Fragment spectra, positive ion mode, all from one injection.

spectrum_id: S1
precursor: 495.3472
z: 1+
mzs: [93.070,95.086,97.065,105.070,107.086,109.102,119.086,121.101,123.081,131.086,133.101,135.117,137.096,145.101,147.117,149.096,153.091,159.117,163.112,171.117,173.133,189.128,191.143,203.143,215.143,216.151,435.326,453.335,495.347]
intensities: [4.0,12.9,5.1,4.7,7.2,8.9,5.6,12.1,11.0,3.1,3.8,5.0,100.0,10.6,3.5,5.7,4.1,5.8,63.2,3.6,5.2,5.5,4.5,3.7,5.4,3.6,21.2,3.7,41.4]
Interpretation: The ion is C32H47O4+. Retention 8.9 min.

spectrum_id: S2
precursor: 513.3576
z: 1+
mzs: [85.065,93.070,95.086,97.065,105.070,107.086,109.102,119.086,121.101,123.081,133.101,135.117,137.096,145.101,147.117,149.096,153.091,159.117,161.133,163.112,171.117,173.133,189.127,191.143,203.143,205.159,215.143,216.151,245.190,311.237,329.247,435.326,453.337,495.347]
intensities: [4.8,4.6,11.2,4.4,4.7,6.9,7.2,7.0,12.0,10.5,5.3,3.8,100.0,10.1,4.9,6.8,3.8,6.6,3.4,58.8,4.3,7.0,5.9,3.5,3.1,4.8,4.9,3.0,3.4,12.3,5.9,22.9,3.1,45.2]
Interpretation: The ion is C32H49O5+. Retention 8.9 min.

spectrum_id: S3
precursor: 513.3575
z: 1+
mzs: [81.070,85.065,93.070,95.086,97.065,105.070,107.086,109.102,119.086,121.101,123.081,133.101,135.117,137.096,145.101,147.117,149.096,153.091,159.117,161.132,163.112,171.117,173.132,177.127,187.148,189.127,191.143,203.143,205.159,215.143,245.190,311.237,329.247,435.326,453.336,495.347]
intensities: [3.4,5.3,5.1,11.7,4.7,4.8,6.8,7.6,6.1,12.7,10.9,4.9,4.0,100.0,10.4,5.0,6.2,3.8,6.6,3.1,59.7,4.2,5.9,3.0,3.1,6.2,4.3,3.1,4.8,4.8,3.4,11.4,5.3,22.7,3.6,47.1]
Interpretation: The ion is C32H49O5+. Retention 9.0 min.

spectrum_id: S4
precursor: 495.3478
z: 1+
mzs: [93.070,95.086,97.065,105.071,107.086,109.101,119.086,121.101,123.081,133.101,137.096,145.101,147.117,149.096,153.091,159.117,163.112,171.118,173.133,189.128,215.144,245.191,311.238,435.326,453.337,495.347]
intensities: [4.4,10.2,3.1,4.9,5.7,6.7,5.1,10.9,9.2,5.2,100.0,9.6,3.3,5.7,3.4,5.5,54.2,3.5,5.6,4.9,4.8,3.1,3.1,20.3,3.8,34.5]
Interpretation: The ion is C32H47O4+. Retention 9.0 min.

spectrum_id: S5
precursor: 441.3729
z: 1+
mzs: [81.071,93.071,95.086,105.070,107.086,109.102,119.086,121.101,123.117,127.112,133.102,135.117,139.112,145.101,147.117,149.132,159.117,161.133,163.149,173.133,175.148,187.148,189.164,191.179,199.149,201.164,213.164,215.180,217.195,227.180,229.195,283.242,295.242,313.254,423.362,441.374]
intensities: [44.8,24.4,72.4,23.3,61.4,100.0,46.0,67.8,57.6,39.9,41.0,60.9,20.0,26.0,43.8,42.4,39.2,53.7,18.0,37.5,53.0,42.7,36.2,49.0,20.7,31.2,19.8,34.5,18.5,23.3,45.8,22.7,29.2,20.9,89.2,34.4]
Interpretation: Ion C30H49O2+, likely [M+H]+ of C30H48O2; structure open. Class: Prenol lipids. Retention 9.1 min.
Ranked candidates: Soyaspongenol C, CC1(C)C=CC2(C)CCC3(C)C(=CCC4C5(C)CCC(O)C(C)(CO)C5CCC43C)C2C1 as [M+H]+, p=14%; soyasapogenol B, CC1(C)CC(O)C2(C)CCC3(C)C(=CCC4C5(C)CCC(O)C(C)(CO)C5CCC43C)C2C1 as [M+H-H2O]+, p=8%; CC1C(=O)CCC2C1(C)CCC1C2(C)CCC2(C)C3CC(C)(CO)CCC3(CO)CCC12C as [M+H-H2O]+, p=3%; none of these, p=75%

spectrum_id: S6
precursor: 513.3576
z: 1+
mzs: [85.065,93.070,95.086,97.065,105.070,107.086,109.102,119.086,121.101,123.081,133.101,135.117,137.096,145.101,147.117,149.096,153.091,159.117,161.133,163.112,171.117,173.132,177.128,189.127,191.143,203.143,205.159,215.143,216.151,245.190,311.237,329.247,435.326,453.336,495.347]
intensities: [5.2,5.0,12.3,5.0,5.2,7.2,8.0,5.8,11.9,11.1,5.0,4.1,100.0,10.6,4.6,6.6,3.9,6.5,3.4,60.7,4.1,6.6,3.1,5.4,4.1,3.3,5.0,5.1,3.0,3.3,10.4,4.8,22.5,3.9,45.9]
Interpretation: The ion is C32H49O5+. Retention 9.1 min.

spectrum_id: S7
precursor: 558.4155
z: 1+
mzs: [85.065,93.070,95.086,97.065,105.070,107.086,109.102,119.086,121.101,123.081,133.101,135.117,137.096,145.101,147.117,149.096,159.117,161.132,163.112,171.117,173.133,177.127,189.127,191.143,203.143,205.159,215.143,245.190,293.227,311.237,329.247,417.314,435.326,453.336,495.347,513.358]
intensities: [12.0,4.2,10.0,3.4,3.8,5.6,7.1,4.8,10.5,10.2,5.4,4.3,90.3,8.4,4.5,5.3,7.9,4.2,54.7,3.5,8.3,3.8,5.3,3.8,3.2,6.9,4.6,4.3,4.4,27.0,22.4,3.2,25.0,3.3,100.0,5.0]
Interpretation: The ion is C34H56NO5+. Retention 9.1 min.

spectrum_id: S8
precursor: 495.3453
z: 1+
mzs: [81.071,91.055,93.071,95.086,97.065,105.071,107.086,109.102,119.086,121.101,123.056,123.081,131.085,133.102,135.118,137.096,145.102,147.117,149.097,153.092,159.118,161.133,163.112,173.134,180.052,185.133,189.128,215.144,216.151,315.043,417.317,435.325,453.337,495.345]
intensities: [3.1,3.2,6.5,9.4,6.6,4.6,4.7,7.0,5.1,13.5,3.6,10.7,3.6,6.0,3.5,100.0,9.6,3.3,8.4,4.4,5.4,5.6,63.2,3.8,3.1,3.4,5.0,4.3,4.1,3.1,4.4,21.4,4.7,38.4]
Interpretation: The ion is C32H47O4+. Retention 9.1 min.

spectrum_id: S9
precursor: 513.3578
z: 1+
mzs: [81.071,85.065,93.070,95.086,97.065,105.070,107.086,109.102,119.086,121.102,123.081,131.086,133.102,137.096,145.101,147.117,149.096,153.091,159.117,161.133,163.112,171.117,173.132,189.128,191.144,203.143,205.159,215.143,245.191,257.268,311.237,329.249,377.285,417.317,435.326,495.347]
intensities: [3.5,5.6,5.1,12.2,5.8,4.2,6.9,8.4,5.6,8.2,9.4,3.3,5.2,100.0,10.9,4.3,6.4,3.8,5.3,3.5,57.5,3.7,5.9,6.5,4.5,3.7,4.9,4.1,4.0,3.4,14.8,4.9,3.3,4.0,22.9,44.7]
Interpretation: The ion is C32H49O5+. Retention 9.2 min.

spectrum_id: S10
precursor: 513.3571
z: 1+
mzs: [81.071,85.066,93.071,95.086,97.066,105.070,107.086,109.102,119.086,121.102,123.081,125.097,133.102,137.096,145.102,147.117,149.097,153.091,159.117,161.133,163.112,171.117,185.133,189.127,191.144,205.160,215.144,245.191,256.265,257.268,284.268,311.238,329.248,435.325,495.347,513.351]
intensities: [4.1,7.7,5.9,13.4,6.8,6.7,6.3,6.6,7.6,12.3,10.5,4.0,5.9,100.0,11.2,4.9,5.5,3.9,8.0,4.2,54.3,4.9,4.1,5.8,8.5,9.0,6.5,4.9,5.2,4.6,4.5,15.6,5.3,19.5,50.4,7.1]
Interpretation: The ion is C32H49O5+. Retention 9.2 min.

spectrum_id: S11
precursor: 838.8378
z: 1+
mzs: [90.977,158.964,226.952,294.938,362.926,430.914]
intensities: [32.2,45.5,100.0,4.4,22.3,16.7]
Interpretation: Not annotated. Retention 9.8 min.

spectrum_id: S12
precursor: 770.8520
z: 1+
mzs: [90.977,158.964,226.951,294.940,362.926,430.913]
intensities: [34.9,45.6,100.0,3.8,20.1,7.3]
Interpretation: No annotation. Retention 9.8 min.

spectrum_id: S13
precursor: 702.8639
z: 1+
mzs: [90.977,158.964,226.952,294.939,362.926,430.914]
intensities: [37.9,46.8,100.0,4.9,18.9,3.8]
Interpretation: Unknown. Retention 9.8 min.

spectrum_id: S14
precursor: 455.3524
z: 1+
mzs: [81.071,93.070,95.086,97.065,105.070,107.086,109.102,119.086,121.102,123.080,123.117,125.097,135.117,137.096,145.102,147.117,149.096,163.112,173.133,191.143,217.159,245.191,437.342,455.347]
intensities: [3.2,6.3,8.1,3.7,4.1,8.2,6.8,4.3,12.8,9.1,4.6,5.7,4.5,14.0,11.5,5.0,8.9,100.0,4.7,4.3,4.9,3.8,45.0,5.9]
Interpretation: Ion C30H47O3+, likely [M+H]+ of C30H46O3; structure open. Retention 10.1 min.

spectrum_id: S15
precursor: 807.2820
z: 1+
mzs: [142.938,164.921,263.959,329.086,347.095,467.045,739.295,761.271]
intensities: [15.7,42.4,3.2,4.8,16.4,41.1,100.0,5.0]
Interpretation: No annotation. Retention 10.7 min.

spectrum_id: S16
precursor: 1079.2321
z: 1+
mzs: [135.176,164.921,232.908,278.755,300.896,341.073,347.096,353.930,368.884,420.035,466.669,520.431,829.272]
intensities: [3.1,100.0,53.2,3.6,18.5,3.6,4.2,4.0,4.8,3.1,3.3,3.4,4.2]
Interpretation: No annotation. Retention 10.7 min.

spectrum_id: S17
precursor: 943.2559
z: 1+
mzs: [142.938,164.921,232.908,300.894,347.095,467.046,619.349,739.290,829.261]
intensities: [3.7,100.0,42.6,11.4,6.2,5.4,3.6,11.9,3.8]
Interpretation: No confident match or formula. Retention 10.7 min.

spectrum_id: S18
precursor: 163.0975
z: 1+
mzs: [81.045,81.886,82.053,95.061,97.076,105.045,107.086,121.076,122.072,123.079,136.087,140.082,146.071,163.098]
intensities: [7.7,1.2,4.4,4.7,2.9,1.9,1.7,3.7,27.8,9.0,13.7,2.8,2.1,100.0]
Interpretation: The ion is C8H11N4+. Retention 11.1 min.

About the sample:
Organism: Stachytarpheta cayennensis
MS platform: Q Exactive
Preparation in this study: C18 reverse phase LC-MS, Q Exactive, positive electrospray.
Sample metadata: extract: methanol-water (4:1); latitude and longitude as deposited: 21.64 N, 158.07 W; material: plant; method: C18 reverse phase, positive mode, Q Exactive
Data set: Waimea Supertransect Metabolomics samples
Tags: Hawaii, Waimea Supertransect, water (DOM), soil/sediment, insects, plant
